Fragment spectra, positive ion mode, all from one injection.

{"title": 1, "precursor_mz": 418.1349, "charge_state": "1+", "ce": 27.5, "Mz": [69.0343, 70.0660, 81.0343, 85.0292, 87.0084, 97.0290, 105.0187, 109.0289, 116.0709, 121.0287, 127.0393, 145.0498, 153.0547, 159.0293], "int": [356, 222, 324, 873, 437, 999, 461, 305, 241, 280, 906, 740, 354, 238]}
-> Composition C17H24NO11+; not identified further.
Assigned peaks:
69.0343 C4H5O+
81.0343 C5H5O+
85.0292 C4H5O2+
87.0084 C3H3O3+
97.0290 C5H5O2+
105.0187 C3H5O4+
109.0289 C6H5O2+
121.0287 C7H5O2+
127.0393 C6H7O3+
145.0498 C6H9O4+
153.0547 C8H9O3+
159.0293 C6H7O5+

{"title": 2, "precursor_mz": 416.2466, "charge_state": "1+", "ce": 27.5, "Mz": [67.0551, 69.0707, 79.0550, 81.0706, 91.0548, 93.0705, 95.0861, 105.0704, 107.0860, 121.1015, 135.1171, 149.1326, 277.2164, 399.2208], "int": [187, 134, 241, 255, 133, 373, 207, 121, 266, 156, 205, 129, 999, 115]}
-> C21H38NO5S+; most likely C21H37NO5S as [M+H]+. No structure assigned.
Assigned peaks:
67.0551 C5H7+
69.0707 C5H9+
79.0550 C6H7+
81.0706 C6H9+
91.0548 C7H7+
93.0705 C7H9+
95.0861 C7H11+
105.0704 C8H9+
107.0860 C8H11+
121.1015 C9H13+
135.1171 C10H15+
149.1326 C11H17+
277.2164 C18H29O2+
399.2208 C21H35O5S+ loss of NH3

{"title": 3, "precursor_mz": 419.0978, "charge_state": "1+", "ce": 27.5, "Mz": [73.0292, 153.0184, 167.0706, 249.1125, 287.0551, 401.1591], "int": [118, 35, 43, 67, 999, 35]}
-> Level 3: C20H18O10 | [M+H]+ | Kaempferol-3-O-arabinoside or isomer | O=c1c(OC2OCC(O)C(O)C2O)c(-c2ccc(O)cc2)oc2cc(O)cc(O)c12 Could also be Juglanin (O=c1c(OC2OC(CO)C(O)C2O)c(-c2ccc(O)cc2)oc2cc(O)cc(O)c12).
Assigned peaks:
73.0292 C3H5O2+
153.0184 C7H5O4+
287.0551 C15H11O6+

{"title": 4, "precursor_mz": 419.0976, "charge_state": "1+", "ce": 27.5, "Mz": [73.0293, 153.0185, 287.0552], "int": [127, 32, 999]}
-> Neutral formula C20H18O10 ([M+H]+); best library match Kaempferol-3-O-arabinoside, SMILES O=c1c(OC2OCC(O)C(O)C2O)c(-c2ccc(O)cc2)oc2cc(O)cc(O)c12. A positional isomer or stereoisomer could give the same spectrum.
Assigned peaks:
73.0293 C3H5O2+
153.0185 C7H5O4+
287.0552 C15H11O6+

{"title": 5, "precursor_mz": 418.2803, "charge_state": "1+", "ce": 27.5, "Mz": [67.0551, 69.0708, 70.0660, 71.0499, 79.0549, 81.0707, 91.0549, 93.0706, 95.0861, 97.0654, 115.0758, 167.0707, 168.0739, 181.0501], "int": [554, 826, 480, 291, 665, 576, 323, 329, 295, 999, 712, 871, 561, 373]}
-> Composition C21H40NO7+; not identified further.
Assigned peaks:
67.0551 C5H7+
69.0708 C5H9+
71.0499 C4H7O+
79.0549 C6H7+
81.0707 C6H9+
91.0549 C7H7+
93.0706 C7H9+
95.0861 C7H11+
97.0654 C6H9O+
115.0758 C6H11O2+
167.0707 C9H11O3+
181.0501 C9H9O4+

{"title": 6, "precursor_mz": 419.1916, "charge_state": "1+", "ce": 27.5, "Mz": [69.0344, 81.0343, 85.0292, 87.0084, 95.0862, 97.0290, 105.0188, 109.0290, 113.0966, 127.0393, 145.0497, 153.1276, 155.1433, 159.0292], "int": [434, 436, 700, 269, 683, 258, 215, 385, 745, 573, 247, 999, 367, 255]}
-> Composition C19H31O10+; not identified further.
Assigned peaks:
69.0344 C4H5O+
81.0343 C5H5O+
85.0292 C4H5O2+
87.0084 C3H3O3+
95.0862 C7H11+
97.0290 C5H5O2+
105.0188 C3H5O4+
109.0290 C6H5O2+
113.0966 C7H13O+
127.0393 C6H7O3+
145.0497 C6H9O4+
153.1276 C10H17O+
155.1433 C10H19O+
159.0292 C6H7O5+

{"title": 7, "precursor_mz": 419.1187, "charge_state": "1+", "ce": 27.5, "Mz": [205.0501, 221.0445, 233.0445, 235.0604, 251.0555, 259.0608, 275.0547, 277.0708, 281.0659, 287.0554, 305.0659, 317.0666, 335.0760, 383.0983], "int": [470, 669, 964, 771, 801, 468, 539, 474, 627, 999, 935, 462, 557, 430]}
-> C17H23O12+; most likely C17H22O12 as [M+H]+. No structure assigned.
Assigned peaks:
205.0501 C11H9O4+
221.0445 C11H9O5+
235.0604 C12H11O5+
251.0555 C12H11O6+
259.0608 C14H11O5+
275.0547 C14H11O6+
277.0708 C14H13O6+
281.0659 C13H13O7+
287.0554 C15H11O6+
305.0659 C15H13O7+
317.0666 C16H13O7+
335.0760 C16H15O8+ loss of CH8O4
383.0983 C17H19O10+ loss of 2 H2O

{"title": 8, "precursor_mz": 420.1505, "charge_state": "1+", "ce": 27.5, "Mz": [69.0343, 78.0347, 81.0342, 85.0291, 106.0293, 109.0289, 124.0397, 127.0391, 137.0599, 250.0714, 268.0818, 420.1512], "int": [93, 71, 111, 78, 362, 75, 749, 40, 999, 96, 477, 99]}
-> C17H26NO11+; most likely C17H25NO11 as [M+H]+. No structure assigned. Likely class: Fatty Acyls.
Assigned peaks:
69.0343 C4H5O+
78.0347 C5H4N+
81.0342 C5H5O+
85.0291 C4H5O2+
106.0293 C6H4NO+
109.0289 C6H5O2+
124.0397 C6H6NO2+
127.0391 C6H7O3+
137.0599 C8H9O2+
268.0818 C12H14NO6+
420.1512 C17H26NO11+ (precursor)
Ranked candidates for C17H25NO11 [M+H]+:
O=C(OCC1OC(OCC(O)C(O)C(O)CO)C(O)C(O)C1O)c1cccnc1 (in silico): 0.16
O=C(OCC1OC(OC(C(O)CO)C(O)CO)C(O)C(O)C1O)c1cccnc1 (in silico): 0.03
O=C(OCC1OC(OC(CO)C(O)C(O)CO)C(O)C(O)C1O)c1cccnc1 (in silico): 0.03
none of these: 0.78

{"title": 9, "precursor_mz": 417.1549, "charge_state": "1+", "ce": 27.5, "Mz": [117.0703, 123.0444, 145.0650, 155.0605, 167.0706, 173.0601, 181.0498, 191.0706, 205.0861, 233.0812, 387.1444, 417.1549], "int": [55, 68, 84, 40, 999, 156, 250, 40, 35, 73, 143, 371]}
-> Composition C22H25O8+; not identified further. Likely class: Furanoid lignans.
Assigned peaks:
117.0703 C9H9+
123.0444 C7H7O2+
145.0650 C10H9O+
167.0706 C9H11O3+
173.0601 C11H9O2+
181.0498 C9H9O4+
191.0706 C11H11O3+
233.0812 C13H13O4+
387.1444 C21H23O7+ loss of CH2O
417.1549 C22H25O8+ (precursor)
Ranked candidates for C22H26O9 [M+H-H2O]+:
Ciwujiatone, COc1cc(C(=O)C2COC(c3cc(OC)c(O)c(OC)c3)C2CO)cc(OC)c1O: 0.34
none of these: 0.66

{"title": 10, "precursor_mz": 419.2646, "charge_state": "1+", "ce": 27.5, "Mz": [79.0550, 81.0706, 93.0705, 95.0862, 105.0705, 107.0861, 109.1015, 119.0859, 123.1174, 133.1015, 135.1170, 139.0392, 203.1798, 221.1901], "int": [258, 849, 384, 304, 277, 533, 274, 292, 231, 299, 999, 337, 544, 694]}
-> C21H39O8+; most likely C21H38O8 as [M+H]+. No structure assigned.
Assigned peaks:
79.0550 C6H7+
81.0706 C6H9+
93.0705 C7H9+
95.0862 C7H11+
105.0705 C8H9+
107.0861 C8H11+
109.1015 C8H13+
119.0859 C9H11+
123.1174 C9H15+
133.1015 C10H13+
135.1170 C10H15+
139.0392 C7H7O3+
203.1798 C15H23+
221.1901 C15H25O+

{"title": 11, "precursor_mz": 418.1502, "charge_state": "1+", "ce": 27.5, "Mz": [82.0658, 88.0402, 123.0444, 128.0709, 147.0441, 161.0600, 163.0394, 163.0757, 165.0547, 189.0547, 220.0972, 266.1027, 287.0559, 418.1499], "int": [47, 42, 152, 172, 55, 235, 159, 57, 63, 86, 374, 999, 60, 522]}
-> C21H24NO8+; most likely C21H23NO8 as [M+H]+. No structure assigned. Likely class: Flavonoids.
Assigned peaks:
82.0658 C5H8N+
88.0402 C3H6NO2+
123.0444 C7H7O2+
128.0709 C6H10NO2+
147.0441 C9H7O2+
161.0600 C10H9O2+
163.0394 C9H7O3+
163.0757 C10H11O2+
165.0547 C9H9O3+
189.0547 C11H9O3+
220.0972 C12H14NO3+
266.1027 C13H16NO5+
287.0559 C15H11O6+
418.1499 C21H24NO8+ (precursor)

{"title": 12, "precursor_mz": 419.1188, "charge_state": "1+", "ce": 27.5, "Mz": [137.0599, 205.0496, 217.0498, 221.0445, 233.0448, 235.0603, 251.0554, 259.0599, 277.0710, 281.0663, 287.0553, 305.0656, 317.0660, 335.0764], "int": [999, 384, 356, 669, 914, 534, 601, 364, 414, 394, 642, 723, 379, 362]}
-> Composition C17H23O12+; not identified further.
Assigned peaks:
137.0599 C8H9O2+
205.0496 C11H9O4+
217.0498 C12H9O4+
221.0445 C11H9O5+
235.0603 C12H11O5+
251.0554 C12H11O6+
259.0599 C14H11O5+
277.0710 C14H13O6+
281.0663 C13H13O7+
287.0553 C15H11O6+
305.0656 C15H13O7+
317.0660 C16H13O7+
335.0764 C16H15O8+ loss of CH8O4

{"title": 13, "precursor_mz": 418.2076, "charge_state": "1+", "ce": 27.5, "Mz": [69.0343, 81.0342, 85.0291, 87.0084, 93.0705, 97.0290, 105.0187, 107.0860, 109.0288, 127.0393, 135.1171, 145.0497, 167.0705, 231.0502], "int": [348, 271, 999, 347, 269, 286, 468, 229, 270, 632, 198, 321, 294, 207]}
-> Level 3: related to the [M+NH4]+ ion of a known compound, Cc1cc(OC2OC(COC(=O)CC(=O)O)C(O)C(O)C2O)c(C(C)C)cc1O, with +H2 -O (-13.9793 Da). Ion C19H32NO9+, neutral C19H28O9. The scaffold is a hypothesis.
Assigned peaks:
69.0343 C4H5O+
81.0342 C5H5O+
85.0291 C4H5O2+
87.0084 C3H3O3+
97.0290 C5H5O2+
105.0187 C3H5O4+
109.0288 C6H5O2+
127.0393 C6H7O3+
135.1171 C10H15+
145.0497 C6H9O4+
231.0502 C9H11O7+

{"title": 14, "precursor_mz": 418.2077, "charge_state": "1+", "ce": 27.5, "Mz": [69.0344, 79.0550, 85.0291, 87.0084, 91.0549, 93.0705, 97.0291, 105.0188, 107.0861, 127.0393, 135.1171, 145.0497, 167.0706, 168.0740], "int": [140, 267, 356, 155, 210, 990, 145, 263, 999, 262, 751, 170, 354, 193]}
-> C19H32NO9+; most likely C19H28O9 as [M+NH4]+. No structure assigned. Likely class: Prenol lipids.
Assigned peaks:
69.0344 C4H5O+
79.0550 C6H7+
85.0291 C4H5O2+
87.0084 C3H3O3+
91.0549 C7H7+
93.0705 C7H9+
97.0291 C5H5O2+
105.0188 C3H5O4+
107.0861 C8H11+
127.0393 C6H7O3+
135.1171 C10H15+
145.0497 C6H9O4+
167.0706 C9H11O3+

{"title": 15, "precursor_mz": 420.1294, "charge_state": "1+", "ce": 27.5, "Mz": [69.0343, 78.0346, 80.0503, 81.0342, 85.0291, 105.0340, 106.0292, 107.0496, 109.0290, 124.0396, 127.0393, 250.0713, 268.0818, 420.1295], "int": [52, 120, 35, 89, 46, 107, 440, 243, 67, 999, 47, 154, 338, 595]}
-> C20H22NO9+; most likely C20H21NO9 as [M+H]+. No structure assigned. Likely class: Organooxygen compounds.
Assigned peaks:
69.0343 C4H5O+
78.0346 C5H4N+
81.0342 C5H5O+
85.0291 C4H5O2+
105.0340 C7H5O+
106.0292 C6H4NO+
107.0496 C7H7O+
109.0290 C6H5O2+
124.0396 C6H6NO2+
127.0393 C6H7O3+
250.0713 C12H12NO5+
268.0818 C12H14NO6+
420.1295 C20H22NO9+ (precursor)
Ranked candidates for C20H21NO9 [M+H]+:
O=C(O)Cc1ccc(OC2OC(COC(=O)c3cccnc3)C(O)C(O)C2O)cc1 (in silico): 0.09
O=C(OCC1OC(OC(C(=O)O)c2ccccc2)C(O)C(O)C1O)c1cccnc1 (in silico): 0.04
none of these: 0.87

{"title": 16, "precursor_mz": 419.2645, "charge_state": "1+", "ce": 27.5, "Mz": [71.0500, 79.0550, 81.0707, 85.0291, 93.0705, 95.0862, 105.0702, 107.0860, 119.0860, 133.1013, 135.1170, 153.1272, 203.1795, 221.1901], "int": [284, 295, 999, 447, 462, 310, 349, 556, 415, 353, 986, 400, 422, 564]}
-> C21H39O8+; most likely C21H38O8 as [M+H]+. No structure assigned.
Assigned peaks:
71.0500 C4H7O+
79.0550 C6H7+
81.0707 C6H9+
85.0291 C4H5O2+
93.0705 C7H9+
95.0862 C7H11+
105.0702 C8H9+
107.0860 C8H11+
119.0860 C9H11+
133.1013 C10H13+
135.1170 C10H15+
153.1272 C10H17O+
203.1795 C15H23+
221.1901 C15H25O+

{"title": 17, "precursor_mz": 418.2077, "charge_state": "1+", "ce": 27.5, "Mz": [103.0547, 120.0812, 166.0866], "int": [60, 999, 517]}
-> Level 4: C19H32NO9+.
Assigned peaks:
103.0547 C8H7+
166.0866 C9H12NO2+

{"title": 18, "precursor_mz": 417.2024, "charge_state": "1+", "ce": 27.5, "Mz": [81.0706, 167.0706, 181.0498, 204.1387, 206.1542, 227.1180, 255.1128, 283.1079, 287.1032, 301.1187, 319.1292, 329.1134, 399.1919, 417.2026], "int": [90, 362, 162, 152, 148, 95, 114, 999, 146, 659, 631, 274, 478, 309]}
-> C22H29N2O6+; most likely C22H28N2O6 as [M+H]+. No structure assigned.
Assigned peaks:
81.0706 C6H9+
167.0706 C9H11O3+
181.0498 C9H9O4+
204.1387 C13H18NO+
206.1542 C13H20NO+
227.1180 C14H15N2O+
255.1128 C15H15N2O2+
283.1079 C16H15N2O3+
287.1032 C15H15N2O4+
301.1187 C16H17N2O4+
319.1292 C16H19N2O5+ loss of C6H10O
329.1134 C17H17N2O5+ loss of C5H12O
399.1919 C22H27N2O5+ loss of H2O
417.2026 C22H29N2O6+ (precursor)

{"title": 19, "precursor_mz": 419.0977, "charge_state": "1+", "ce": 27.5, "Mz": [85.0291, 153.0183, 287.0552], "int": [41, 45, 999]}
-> Composition C20H19O10+; not identified further. Likely class: Flavonoids.
Assigned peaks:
85.0291 C4H5O2+
153.0183 C7H5O4+
287.0552 C15H11O6+

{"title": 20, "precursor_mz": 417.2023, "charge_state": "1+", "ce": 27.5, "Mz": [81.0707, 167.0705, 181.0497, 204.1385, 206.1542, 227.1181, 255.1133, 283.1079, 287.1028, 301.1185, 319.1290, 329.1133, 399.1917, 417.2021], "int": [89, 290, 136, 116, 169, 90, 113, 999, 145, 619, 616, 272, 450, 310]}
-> C22H29N2O6+; most likely C22H28N2O6 as [M+H]+. No structure assigned.
Assigned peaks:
81.0707 C6H9+
167.0705 C9H11O3+
181.0497 C9H9O4+
204.1385 C13H18NO+
206.1542 C13H20NO+
227.1181 C14H15N2O+
255.1133 C15H15N2O2+
283.1079 C16H15N2O3+
287.1028 C15H15N2O4+
301.1185 C16H17N2O4+
319.1290 C16H19N2O5+ loss of C6H10O
329.1133 C17H17N2O5+ loss of C5H12O
399.1917 C22H27N2O5+ loss of H2O
417.2021 C22H29N2O6+ (precursor)

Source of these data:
Organism listed for the study: Zanthoxylum armatum
Mass spectrometer: Q Exactive
Title: Reference metabolome of Zanthoxylum armatum, several tissues, redundant spectra removed
